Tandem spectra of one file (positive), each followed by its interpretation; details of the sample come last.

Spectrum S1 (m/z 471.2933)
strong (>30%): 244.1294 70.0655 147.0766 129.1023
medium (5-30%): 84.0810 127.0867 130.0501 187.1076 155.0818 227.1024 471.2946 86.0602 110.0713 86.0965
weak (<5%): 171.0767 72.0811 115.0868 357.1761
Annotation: C21H39N6O6+; most likely C21H38N6O6 as [M+H]+. No structure assigned. RT 0.8 min.
Peak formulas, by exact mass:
- 70.0655 = C4H8N+
- 84.0810 = C5H10N+
- 86.0602 = C4H8NO+
- 86.0965 = C5H12N+
- 110.0713 = C5H8N3+
- 127.0867 = C6H11N2O+
- 129.1023 = C6H13N2O+
- 130.0501 = C5H8NO3+
- 147.0766 = C5H11N2O3+
- 155.0818 = C7H11N2O2+
- 171.0767 = C7H11N2O3+
- 187.1076 = C8H15N2O3+
- 227.1024 = C10H15N2O4+
- 244.1294 = C10H18N3O4+
- 471.2946 = C21H39N6O6+ (precursor)
Candidates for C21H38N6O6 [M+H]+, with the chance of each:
- CC(C)C(NC(=O)C(N)CCCCN)C(=O)N1CCCC1C(=O)NC(CCC(N)=O)C(=O)O (in silico) (0.21)
- none of these (0.79)

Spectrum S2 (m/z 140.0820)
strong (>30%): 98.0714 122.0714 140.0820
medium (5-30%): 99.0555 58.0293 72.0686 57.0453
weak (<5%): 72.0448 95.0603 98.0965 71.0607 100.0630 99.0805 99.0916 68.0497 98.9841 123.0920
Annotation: Ion formula C6H10N3O+; adduct and structure open. RT 13.5 min.
Peak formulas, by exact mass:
- 57.0453 = C2H5N2+
- 58.0293 = C2H4NO+
- 98.0714 = C4H8N3+
- 99.0555 = C4H7N2O+
- 122.0714 = C6H8N3+
- 140.0820 = C6H10N3O+ (precursor)

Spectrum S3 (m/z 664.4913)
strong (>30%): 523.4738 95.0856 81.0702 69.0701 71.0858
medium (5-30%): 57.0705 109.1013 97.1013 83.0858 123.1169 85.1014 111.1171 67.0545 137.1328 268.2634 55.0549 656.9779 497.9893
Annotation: phosphatidylethanolamine; PE 30:0; C35H70NO8P; [M+H]+. RT 11.6 min.
Peak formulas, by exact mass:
- 55.0549 = C4H7+
- 57.0705 = C4H9+
- 67.0545 = C5H7+
- 69.0701 = C5H9+
- 71.0858 = C5H11+
- 81.0702 = C6H9+
- 83.0858 = C6H11+
- 85.1014 = C6H13+
- 95.0856 = C7H11+
- 97.1013 = C7H13+
- 109.1013 = C8H13+
- 111.1171 = C8H15+
- 123.1169 = C9H15+
- 137.1328 = C10H17+
- 268.2634 = C17H34NO+
- 523.4738 = C33H63O4+

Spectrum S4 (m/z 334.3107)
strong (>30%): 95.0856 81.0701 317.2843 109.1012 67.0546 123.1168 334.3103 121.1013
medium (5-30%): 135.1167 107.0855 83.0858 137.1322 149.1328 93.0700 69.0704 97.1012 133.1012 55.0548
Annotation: Ion formula C22H40NO+; adduct and structure open. RT 12.1 min.
Peak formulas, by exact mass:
- 55.0548 = C4H7+
- 67.0546 = C5H7+
- 69.0704 = C5H9+
- 81.0701 = C6H9+
- 83.0858 = C6H11+
- 93.0700 = C7H9+
- 95.0856 = C7H11+
- 97.1012 = C7H13+
- 107.0855 = C8H11+
- 109.1012 = C8H13+
- 121.1013 = C9H13+
- 123.1168 = C9H15+
- 133.1012 = C10H13+
- 135.1167 = C10H15+
- 137.1322 = C10H17+
- 149.1328 = C11H17+
- 317.2843 = C22H37O+
- 334.3103 = C22H40NO+ (precursor)

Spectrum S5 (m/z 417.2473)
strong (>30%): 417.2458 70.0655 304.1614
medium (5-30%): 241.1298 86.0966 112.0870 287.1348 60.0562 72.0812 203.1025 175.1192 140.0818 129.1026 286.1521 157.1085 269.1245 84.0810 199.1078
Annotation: C17H33N6O6+; most likely C17H32N6O6 as [M+H]+. No structure assigned. RT 0.9 min.
Peak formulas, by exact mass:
- 70.0655 = C4H8N+
- 72.0812 = C4H10N+
- 84.0810 = C5H10N+
- 86.0966 = C5H12N+
- 112.0870 = C5H10N3+
- 129.1026 = C6H13N2O+
- 140.0818 = C6H10N3O+
- 157.1085 = C6H13N4O+
- 175.1192 = C6H15N4O2+
- 199.1078 = C9H15N2O3+
- 203.1025 = C8H15N2O4+
- 241.1298 = C10H17N4O3+
- 269.1245 = C11H17N4O4+
- 286.1521 = C11H20N5O4+
- 287.1348 = C11H19N4O5+
- 304.1614 = C11H22N5O5+
- 417.2458 = C17H33N6O6+ (precursor)

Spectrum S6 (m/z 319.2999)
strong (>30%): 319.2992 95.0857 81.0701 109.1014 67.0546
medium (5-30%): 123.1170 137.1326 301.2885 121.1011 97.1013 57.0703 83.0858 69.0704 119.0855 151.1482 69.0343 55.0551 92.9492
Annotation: Ion formula C22H39O+; adduct and structure open. RT 12.3 min.
Peak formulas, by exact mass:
- 55.0551 = C4H7+
- 57.0703 = C4H9+
- 67.0546 = C5H7+
- 69.0343 = C4H5O+
- 69.0704 = C5H9+
- 81.0701 = C6H9+
- 83.0858 = C6H11+
- 95.0857 = C7H11+
- 97.1013 = C7H13+
- 109.1014 = C8H13+
- 119.0855 = C9H11+
- 121.1011 = C9H13+
- 123.1170 = C9H15+
- 137.1326 = C10H17+
- 151.1482 = C11H19+
- 301.2885 = C22H37+
- 319.2992 = C22H39O+ (precursor)

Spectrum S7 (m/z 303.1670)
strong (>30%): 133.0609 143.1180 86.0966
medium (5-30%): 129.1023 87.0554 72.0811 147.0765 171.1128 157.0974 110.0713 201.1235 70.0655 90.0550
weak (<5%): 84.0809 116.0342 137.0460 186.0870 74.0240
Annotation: C12H23N4O5+; most likely C12H22N4O5 as [M+H]+. No structure assigned. RT 0.9 min.
Peak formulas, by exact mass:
- 70.0655 = C4H8N+
- 72.0811 = C4H10N+
- 86.0966 = C5H12N+
- 87.0554 = C3H7N2O+
- 90.0550 = C3H8NO2+
- 110.0713 = C5H8N3+
- 129.1023 = C6H13N2O+
- 133.0609 = C4H9N2O3+
- 143.1180 = C7H15N2O+
- 147.0765 = C5H11N2O3+
- 157.0974 = C7H13N2O2+
- 171.1128 = C8H15N2O2+
- 201.1235 = C9H17N2O3+

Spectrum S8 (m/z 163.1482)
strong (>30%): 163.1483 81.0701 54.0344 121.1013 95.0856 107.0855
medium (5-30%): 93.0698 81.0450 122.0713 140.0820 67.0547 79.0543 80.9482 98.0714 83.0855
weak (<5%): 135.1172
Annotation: Ion formula C12H19+; adduct and structure open. RT 12.0 min.
Peak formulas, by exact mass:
- 67.0547 = C5H7+
- 79.0543 = C6H7+
- 81.0701 = C6H9+
- 83.0855 = C6H11+
- 93.0698 = C7H9+
- 95.0856 = C7H11+
- 107.0855 = C8H11+
- 121.1013 = C9H13+
- 135.1172 = C10H15+
- 163.1483 = C12H19+ (precursor)

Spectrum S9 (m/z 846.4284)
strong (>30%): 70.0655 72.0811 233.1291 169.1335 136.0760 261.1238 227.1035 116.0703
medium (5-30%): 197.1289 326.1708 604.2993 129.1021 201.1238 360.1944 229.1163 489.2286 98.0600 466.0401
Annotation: C40H60N7O13+; most likely C40H59N7O13 as [M+H]+. No structure assigned. RT 3.8 min.
Peak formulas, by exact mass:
- 70.0655 = C4H8N+
- 72.0811 = C4H10N+
- 98.0600 = C5H8NO+
- 116.0703 = C5H10NO2+
- 129.1021 = C6H13N2O+
- 136.0760 = C8H10NO+
- 169.1335 = C9H17N2O+
- 197.1289 = C10H17N2O2+
- 201.1238 = C9H17N2O3+
- 233.1291 = C13H17N2O2+
- 261.1238 = C14H17N2O3+
- 326.1708 = C15H24N3O5+
- 360.1944 = C20H22N7+
- 604.2993 = C29H42N5O9+

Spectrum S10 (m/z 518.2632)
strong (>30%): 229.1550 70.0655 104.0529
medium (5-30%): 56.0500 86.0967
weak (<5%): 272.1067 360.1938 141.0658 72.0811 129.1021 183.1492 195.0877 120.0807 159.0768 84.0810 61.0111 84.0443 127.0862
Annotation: C22H40N5O7S+; most likely C22H39N5O7S as [M+H]+. No structure assigned. RT 4.0 min.
Peak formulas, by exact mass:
- 56.0500 = C3H6N+
- 70.0655 = C4H8N+
- 86.0967 = C5H12N+
- 104.0529 = C4H10NS+
- 229.1550 = C11H21N2O3+

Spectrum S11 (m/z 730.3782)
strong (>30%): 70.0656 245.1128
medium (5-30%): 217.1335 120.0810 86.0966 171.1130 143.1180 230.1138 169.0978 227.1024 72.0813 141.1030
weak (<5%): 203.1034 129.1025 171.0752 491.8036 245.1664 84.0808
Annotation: C35H52N7O10+; most likely C35H51N7O10 as [M+H]+. No structure assigned. Class: Carboxylic acids and derivatives. RT 4.7 min.
Peak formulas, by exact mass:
- 70.0656 = C4H8N+
- 72.0813 = C4H10N+
- 84.0808 = C5H10N+
- 86.0966 = C5H12N+
- 120.0810 = C8H10N+
- 129.1025 = C6H13N2O+
- 141.1030 = C7H13N2O+
- 143.1180 = C7H15N2O+
- 169.0978 = C8H13N2O2+
- 171.1130 = C8H15N2O2+
- 217.1335 = C13H17N2O+
- 227.1024 = C10H15N2O4+
- 230.1138 = C9H16N3O4+
- 245.1128 = C10H17N2O5+
Candidates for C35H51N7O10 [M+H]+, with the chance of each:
- CC(C)CC(NC(=O)CN)C(=O)NC(C)C(=O)N1CCCC1C(=O)NC(Cc1ccccc1)C(=O)N1CCCC1C(=O)NC(CCC(=O)O)C(=O)O (in silico) (0.15)
- none of these (0.85)

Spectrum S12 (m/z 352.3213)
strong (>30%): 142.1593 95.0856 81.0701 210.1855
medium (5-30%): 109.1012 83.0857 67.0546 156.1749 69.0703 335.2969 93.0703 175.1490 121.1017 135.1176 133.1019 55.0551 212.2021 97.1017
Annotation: Ion formula C22H42NO2+; adduct and structure open. RT 11.7 min.
Peak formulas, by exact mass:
- 55.0551 = C4H7+
- 67.0546 = C5H7+
- 69.0703 = C5H9+
- 81.0701 = C6H9+
- 83.0857 = C6H11+
- 93.0703 = C7H9+
- 95.0856 = C7H11+
- 97.1017 = C7H13+
- 109.1012 = C8H13+
- 121.1017 = C9H13+
- 133.1019 = C10H13+
- 135.1176 = C10H15+
- 142.1593 = C9H20N+
- 156.1749 = C10H22N+
- 175.1490 = C13H19+
- 210.1855 = C13H24NO+
- 212.2021 = C13H26NO+

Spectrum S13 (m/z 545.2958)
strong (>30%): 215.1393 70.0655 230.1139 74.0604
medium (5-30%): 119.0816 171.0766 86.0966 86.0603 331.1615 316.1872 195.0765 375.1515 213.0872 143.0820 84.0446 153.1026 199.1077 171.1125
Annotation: C23H41N6O9+; most likely C23H40N6O9 as [M+H]+. No structure assigned. Class: Polypeptides. RT 1.2 min.
Peak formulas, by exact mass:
- 70.0655 = C4H8N+
- 74.0604 = C3H8NO+
- 84.0446 = C4H6NO+
- 86.0603 = C4H8NO+
- 86.0966 = C5H12N+
- 119.0816 = C4H11N2O2+
- 143.0820 = C6H11N2O2+
- 153.1026 = C8H13N2O+
- 171.0766 = C7H11N2O3+
- 171.1125 = C8H15N2O2+
- 195.0765 = C9H11N2O3+
- 199.1077 = C9H15N2O3+
- 213.0872 = C9H13N2O4+
- 215.1393 = C10H19N2O3+
- 230.1139 = C9H16N3O4+
- 316.1872 = C14H26N3O5+
- 331.1615 = C13H23N4O6+
- 375.1515 = C14H23N4O8+

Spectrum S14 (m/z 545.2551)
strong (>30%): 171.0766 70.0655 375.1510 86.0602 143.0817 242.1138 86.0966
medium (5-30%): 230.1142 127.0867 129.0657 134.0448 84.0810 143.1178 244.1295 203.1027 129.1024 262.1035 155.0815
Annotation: C22H37N6O10+; most likely C22H36N6O10 as [M+H]+. No structure assigned. RT 1.3 min.
Peak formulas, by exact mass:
- 70.0655 = C4H8N+
- 84.0810 = C5H10N+
- 86.0602 = C4H8NO+
- 86.0966 = C5H12N+
- 127.0867 = C6H11N2O+
- 129.0657 = C5H9N2O2+
- 129.1024 = C6H13N2O+
- 134.0448 = C4H8NO4+
- 143.0817 = C6H11N2O2+
- 143.1178 = C7H15N2O+
- 155.0815 = C7H11N2O2+
- 171.0766 = C7H11N2O3+
- 203.1027 = C8H15N2O4+
- 230.1142 = C9H16N3O4+
- 242.1138 = C10H16N3O4+
- 244.1295 = C10H18N3O4+
- 262.1035 = C9H16N3O6+
- 375.1510 = C14H23N4O8+

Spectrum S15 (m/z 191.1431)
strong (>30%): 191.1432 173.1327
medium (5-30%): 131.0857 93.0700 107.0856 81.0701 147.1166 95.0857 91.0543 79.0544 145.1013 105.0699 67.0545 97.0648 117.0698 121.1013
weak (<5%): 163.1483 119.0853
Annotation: Ion formula C13H19O+; adduct and structure open. RT 12.0 min.
Peak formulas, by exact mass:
- 67.0545 = C5H7+
- 79.0544 = C6H7+
- 81.0701 = C6H9+
- 91.0543 = C7H7+
- 93.0700 = C7H9+
- 95.0857 = C7H11+
- 97.0648 = C6H9O+
- 105.0699 = C8H9+
- 107.0856 = C8H11+
- 117.0698 = C9H9+
- 119.0853 = C9H11+
- 121.1013 = C9H13+
- 131.0857 = C10H11+
- 145.1013 = C11H13+
- 147.1166 = C11H15+
- 163.1483 = C12H19+
- 173.1327 = C13H17+
- 191.1432 = C13H19O+ (precursor)

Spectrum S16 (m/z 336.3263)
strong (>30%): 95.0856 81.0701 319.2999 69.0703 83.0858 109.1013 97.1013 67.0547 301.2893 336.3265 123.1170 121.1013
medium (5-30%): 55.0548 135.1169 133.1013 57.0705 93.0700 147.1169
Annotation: Ion formula C22H42NO+; adduct and structure open. RT 11.6 min.
Peak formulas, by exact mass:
- 55.0548 = C4H7+
- 57.0705 = C4H9+
- 67.0547 = C5H7+
- 69.0703 = C5H9+
- 81.0701 = C6H9+
- 83.0858 = C6H11+
- 93.0700 = C7H9+
- 95.0856 = C7H11+
- 97.1013 = C7H13+
- 109.1013 = C8H13+
- 121.1013 = C9H13+
- 123.1170 = C9H15+
- 133.1013 = C10H13+
- 135.1169 = C10H15+
- 147.1169 = C11H15+
- 301.2893 = C22H37+
- 319.2999 = C22H39O+
- 336.3265 = C22H42NO+ (precursor)

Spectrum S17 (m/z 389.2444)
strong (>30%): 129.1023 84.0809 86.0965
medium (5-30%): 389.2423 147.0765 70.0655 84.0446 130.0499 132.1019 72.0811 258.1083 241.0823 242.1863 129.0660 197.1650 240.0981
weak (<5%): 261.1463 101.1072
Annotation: Best formula C22H32N2O4 as [M+H]+; not identified further. RT 0.7 min.
Peak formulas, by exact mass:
- 70.0655 = C4H8N+
- 72.0811 = C4H10N+
- 84.0446 = C4H6NO+
- 84.0809 = C5H10N+
- 86.0965 = C5H12N+
- 129.0660 = C5H9N2O2+
- 129.1023 = C6H13N2O+
- 130.0499 = C5H8NO3+
- 132.1019 = C6H14NO2+
- 147.0765 = C5H11N2O3+
- 197.1650 = C11H21N2O+
- 389.2423 = C22H33N2O4+ (precursor)

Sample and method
Mass spectrometer: Q Exactive
Preparation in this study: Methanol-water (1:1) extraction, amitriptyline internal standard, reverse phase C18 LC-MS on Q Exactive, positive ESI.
Extract: methanol-water (1:1)
Run type: medium control
Time: 6 h
Setting: anaerobic
Medium: diluted BHI
Method: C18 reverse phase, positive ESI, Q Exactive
Treatment: none (BHI only)
Dataset: Bacteroides thetaiotaomicron
